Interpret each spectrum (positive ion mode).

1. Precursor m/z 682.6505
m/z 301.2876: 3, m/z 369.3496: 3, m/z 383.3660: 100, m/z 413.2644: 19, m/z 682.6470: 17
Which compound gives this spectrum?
Tentative: *OC1CCC2(C)C(=CCC3C2CCC2(C)C(C(C)CCC(C)C(C)C)CCC32)C1 with * = one 18:1 acyl chain (C46H80O2, [M+NH4]+). Elutes at 11.2 min.
Annotated peaks: 369.3496 C27H45+; 383.3660 C28H47+; 682.6470 precursor

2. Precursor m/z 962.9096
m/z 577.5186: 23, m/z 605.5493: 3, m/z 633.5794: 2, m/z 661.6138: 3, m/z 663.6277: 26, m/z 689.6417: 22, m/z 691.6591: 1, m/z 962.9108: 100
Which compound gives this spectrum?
Level 3: TG 58:1 | C61H116O6 | [M+NH4]+. Elutes at 11.7 min.
Annotated peaks: 577.5186 C37H69O4+; 605.5493 C39H73O4+; 633.5794 C41H77O4+; 661.6138 C43H81O4+; 663.6277 C43H83O4+; 689.6417 C45H85O4+; 691.6591 C45H87O4+; 962.9108 precursor

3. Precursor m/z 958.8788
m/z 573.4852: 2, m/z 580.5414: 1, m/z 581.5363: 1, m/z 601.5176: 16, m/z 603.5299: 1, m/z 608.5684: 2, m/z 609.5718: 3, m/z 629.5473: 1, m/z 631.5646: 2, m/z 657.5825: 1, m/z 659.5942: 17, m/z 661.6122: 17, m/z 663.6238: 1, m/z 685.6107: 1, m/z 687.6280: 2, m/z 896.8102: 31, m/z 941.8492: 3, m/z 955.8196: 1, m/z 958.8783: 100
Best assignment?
The ion is C61H116NO6+. Elutes at 11.2 min.
Annotated peaks: 573.4852 C37H65O4+; 601.5176 C39H69O4+; 629.5473 C41H73O4+; 631.5646 C41H75O4+; 659.5942 C43H79O4+; 661.6122 C43H81O4+; 687.6280 C45H83O4+; 896.8102 C58H106NO5+ loss of C3H10O; 941.8492 C61H113O6+ loss of NH3; 958.8783 precursor

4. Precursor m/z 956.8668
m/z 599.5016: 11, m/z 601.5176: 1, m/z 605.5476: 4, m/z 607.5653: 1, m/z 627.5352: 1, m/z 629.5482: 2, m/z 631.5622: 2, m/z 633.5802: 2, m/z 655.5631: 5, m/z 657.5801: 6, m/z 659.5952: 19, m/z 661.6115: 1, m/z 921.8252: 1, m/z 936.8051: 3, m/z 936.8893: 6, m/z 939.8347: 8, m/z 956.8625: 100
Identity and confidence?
[M+NH4]+ of TG 58:4, C61H110O6 (rule-based lipid annotation). Elutes at 11.0 min.
Annotated peaks: 599.5016 C39H67O4+; 605.5476 C39H73O4+; 607.5653 C39H75O4+; 627.5352 C41H71O4+; 629.5482 C41H73O4+; 631.5622 C41H75O4+; 633.5802 C41H77O4+; 655.5631 C43H75O4+; 657.5801 C43H77O4+; 659.5952 C43H79O4+; 661.6115 C43H81O4+; 921.8252 C61H109O5+ loss of H2O + NH3; 939.8347 C61H111O6+ loss of NH3; 956.8625 precursor

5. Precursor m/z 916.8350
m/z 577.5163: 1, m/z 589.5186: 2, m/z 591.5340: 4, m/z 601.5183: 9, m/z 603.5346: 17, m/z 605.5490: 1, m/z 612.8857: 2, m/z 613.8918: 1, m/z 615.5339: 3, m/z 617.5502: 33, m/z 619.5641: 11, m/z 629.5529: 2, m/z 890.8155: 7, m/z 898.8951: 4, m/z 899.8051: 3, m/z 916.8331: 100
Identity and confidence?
The ion is C58H110NO6+. Elutes at 10.8 min.
Annotated peaks: 589.5186 C38H69O4+; 591.5340 C38H71O4+; 601.5183 C39H69O4+; 603.5346 C39H71O4+; 615.5339 C40H71O4+; 617.5502 C40H73O4+; 619.5641 C40H75O4+; 629.5529 C41H73O4+; 890.8155 C56H108NO6+ loss of C2H2; 899.8051 C58H107O6+ loss of NH3; 916.8331 precursor

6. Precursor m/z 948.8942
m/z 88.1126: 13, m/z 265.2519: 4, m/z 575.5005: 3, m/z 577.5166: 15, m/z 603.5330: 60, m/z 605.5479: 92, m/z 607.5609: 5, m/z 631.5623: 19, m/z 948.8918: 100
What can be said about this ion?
C60H118NO6+; most likely C60H114O6 as [M+NH4]+. No structure assigned. Elutes at 10.9 min.
Annotated peaks: 577.5166 C37H69O4+; 605.5479 C39H73O4+; 948.8918 precursor

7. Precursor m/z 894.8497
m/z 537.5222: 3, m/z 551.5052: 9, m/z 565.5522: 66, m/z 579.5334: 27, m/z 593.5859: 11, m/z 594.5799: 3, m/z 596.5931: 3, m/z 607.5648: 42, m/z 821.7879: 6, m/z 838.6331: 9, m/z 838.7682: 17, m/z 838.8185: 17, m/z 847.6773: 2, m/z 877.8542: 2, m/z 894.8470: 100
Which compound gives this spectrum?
The ion is C56H112NO6+. Elutes at 11.3 min.
Annotated peaks: 537.5222 C35H69O3+; 551.5052 C35H67O4+; 565.5522 C37H73O3+; 579.5334 C37H71O4+; 593.5859 C39H77O3+; 594.5799 C38H76NO3+; 596.5931 C38H78NO3+; 607.5648 C39H75O4+; 838.8185 C53H108NO5+ loss of C3H4O; 894.8470 precursor

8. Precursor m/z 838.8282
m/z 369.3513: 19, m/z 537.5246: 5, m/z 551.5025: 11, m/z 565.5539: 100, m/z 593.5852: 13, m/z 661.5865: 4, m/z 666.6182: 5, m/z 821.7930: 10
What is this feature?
Ion formula probably C53H108NO5+. Elutes at 11.3 min.
Annotated peaks: 369.3513 C27H45+; 537.5246 C35H69O3+; 565.5539 C37H73O3+; 593.5852 C39H77O3+; 821.7930 C53H105O5+ loss of NH3

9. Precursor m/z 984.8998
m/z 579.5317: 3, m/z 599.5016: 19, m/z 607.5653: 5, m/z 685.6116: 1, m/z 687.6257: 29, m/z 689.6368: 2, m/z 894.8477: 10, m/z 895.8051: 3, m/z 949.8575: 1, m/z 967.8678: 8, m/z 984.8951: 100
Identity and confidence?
The ion is C63H118NO6+. Elutes at 11.3 min.
Annotated peaks: 579.5317 C37H71O4+; 599.5016 C39H67O4+; 607.5653 C39H75O4+; 685.6116 C45H81O4+; 687.6257 C45H83O4+; 895.8051 C59H107O5+ loss of C4H11NO; 967.8678 C63H115O6+ loss of NH3; 984.8951 precursor

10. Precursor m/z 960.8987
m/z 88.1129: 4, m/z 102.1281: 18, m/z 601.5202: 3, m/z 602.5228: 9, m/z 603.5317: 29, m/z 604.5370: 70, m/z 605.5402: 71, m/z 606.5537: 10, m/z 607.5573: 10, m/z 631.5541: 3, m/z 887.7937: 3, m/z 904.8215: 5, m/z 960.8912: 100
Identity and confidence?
The ion is C61H118NO6+. Elutes at 10.7 min.
Annotated peaks: 602.5228 C39H70O4+•; 603.5317 C39H71O4+; 605.5402 C38H71NO4+•; 960.8912 precursor

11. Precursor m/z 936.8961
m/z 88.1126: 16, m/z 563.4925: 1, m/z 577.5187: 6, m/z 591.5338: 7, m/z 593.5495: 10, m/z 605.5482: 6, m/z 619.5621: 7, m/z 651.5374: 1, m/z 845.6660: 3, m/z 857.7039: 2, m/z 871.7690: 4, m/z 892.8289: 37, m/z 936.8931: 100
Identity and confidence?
The ion is C59H118NO6+. Elutes at 11.0 min.
Annotated peaks: 593.5495 C38H73O4+; 892.8289 C56H110NO6+ loss of C3H8; 936.8931 precursor

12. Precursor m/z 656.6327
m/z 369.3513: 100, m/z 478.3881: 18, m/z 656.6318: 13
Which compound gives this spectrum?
Lipid: CE 17:0 (C44H78O2, [M+NH4]+). Elutes at 11.3 min.
Annotated peaks: 369.3513 C27H45+; 656.6318 precursor

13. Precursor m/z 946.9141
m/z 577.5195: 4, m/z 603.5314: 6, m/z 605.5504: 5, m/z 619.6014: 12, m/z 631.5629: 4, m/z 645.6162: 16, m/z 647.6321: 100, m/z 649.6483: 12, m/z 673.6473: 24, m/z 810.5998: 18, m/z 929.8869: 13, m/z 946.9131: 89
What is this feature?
Ion formula probably C61H120NO5+. Elutes at 11.9 min.
Annotated peaks: 577.5195 C37H69O4+; 605.5504 C39H73O4+; 619.6014 C41H79O3+; 645.6162 C43H81O3+; 647.6321 C43H83O3+; 649.6483 C43H85O3+; 673.6473 C45H85O3+; 929.8869 C61H117O5+ loss of NH3; 946.9131 precursor

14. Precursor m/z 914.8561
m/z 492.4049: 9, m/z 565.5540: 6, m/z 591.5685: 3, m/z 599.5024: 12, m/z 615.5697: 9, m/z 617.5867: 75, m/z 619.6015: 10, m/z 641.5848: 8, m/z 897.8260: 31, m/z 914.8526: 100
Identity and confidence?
C59H112NO5+; most likely C59H108O5 as [M+NH4]+. No structure assigned. Elutes at 11.2 min.
Annotated peaks: 492.4049 C30H54NO4+; 565.5540 C37H73O3+; 591.5685 C39H75O3+; 615.5697 C41H75O3+; 617.5867 C41H77O3+; 619.6015 C41H79O3+; 641.5848 C43H77O3+; 897.8260 C59H109O5+ loss of NH3; 914.8526 precursor

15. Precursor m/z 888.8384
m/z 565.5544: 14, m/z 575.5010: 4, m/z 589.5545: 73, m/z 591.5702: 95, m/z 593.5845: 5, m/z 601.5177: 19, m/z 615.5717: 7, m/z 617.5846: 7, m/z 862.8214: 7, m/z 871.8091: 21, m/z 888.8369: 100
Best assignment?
The ion is C57H110NO5+. Elutes at 11.1 min.
Annotated peaks: 565.5544 C37H73O3+; 575.5010 C37H67O4+; 589.5545 C39H73O3+; 591.5702 C39H75O3+; 593.5845 C39H77O3+; 615.5717 C41H75O3+; 617.5846 C41H77O3+; 862.8214 C55H108NO5+ loss of C2H2; 871.8091 C57H107O5+ loss of NH3; 888.8369 precursor

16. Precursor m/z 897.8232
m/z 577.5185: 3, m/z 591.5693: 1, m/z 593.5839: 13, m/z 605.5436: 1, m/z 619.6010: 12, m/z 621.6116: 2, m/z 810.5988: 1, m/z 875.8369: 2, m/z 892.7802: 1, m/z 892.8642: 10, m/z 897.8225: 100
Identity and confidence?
Ion formula probably C57H110NaO5+. Elutes at 11.6 min.
Annotated peaks: 593.5839 C39H77O3+; 605.5436 C37H74NaO4+; 897.8225 precursor

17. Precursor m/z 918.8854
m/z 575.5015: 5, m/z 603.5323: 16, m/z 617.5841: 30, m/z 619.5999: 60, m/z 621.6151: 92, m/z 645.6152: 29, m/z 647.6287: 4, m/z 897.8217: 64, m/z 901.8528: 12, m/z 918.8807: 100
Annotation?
The ion is C59H116NO5+. Class: Glycerolipids. Elutes at 11.6 min.
Annotated peaks: 617.5841 C41H77O3+; 619.5999 C41H79O3+; 621.6151 C41H81O3+; 645.6152 C43H81O3+; 647.6287 C43H83O3+; 901.8528 C59H113O5+ loss of NH3; 918.8807 precursor

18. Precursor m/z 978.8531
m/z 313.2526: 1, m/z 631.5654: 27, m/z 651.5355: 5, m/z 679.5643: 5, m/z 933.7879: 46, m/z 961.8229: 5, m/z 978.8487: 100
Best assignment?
triacylglycerol; TG 60:7; C63H108O6; [M+NH4]+. Sum composition; the individual chains are not resolved. Elutes at 10.8 min.
Annotated peaks: 631.5654 C41H75O4+; 651.5355 C43H71O4+; 679.5643 C45H75O4+; 933.7879 C61H105O6+ loss of C2H7N; 961.8229 C63H109O6+ loss of NH3; 978.8487 precursor

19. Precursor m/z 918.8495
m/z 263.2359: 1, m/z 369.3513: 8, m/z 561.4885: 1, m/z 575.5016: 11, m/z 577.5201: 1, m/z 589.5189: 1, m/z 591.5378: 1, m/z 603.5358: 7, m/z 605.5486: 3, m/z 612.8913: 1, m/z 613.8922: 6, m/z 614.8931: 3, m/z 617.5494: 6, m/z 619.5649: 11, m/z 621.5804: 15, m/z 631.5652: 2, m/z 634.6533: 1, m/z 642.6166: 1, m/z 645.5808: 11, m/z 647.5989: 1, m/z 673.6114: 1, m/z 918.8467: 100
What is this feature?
Lipid: TG 55:2 (C58H108O6, [M+NH4]+). Elutes at 11.1 min.
Annotated peaks: 369.3513 C27H45+; 561.4885 C36H65O4+; 575.5016 C37H67O4+; 589.5189 C38H69O4+; 591.5378 C38H71O4+; 603.5358 C39H71O4+; 605.5486 C39H73O4+; 617.5494 C40H73O4+; 619.5649 C40H75O4+; 621.5804 C40H77O4+; 631.5652 C41H75O4+; 642.6166 C43H80NO2+; 645.5808 C42H77O4+; 647.5989 C42H79O4+; 673.6114 C44H81O4+; 918.8467 precursor

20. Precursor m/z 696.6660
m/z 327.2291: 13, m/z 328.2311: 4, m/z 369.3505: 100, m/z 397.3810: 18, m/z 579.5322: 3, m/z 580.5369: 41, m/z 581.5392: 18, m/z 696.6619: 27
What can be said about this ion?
Lipid: CE 20:1 (C47H82O2, [M+NH4]+). Elutes at 11.4 min.
Annotated peaks: 369.3505 C27H45+; 397.3810 C29H49+; 696.6619 precursor

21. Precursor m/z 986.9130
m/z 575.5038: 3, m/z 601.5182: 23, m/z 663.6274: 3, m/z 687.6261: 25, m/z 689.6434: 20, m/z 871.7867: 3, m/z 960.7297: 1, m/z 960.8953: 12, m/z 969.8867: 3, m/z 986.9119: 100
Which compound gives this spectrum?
The ion is C63H120NO6+. Elutes at 11.5 min.
Annotated peaks: 575.5038 C37H67O4+; 601.5182 C39H69O4+; 663.6274 C43H83O4+; 687.6261 C45H83O4+; 689.6434 C45H85O4+; 960.8953 C61H118NO6+ loss of C2H2; 969.8867 C63H117O6+ loss of NH3; 986.9119 precursor

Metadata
Species: Mus musculus
Material: plasma
Treatment: maternal Mediterranean high-fat diet, no BPA
Time: 10 months
Data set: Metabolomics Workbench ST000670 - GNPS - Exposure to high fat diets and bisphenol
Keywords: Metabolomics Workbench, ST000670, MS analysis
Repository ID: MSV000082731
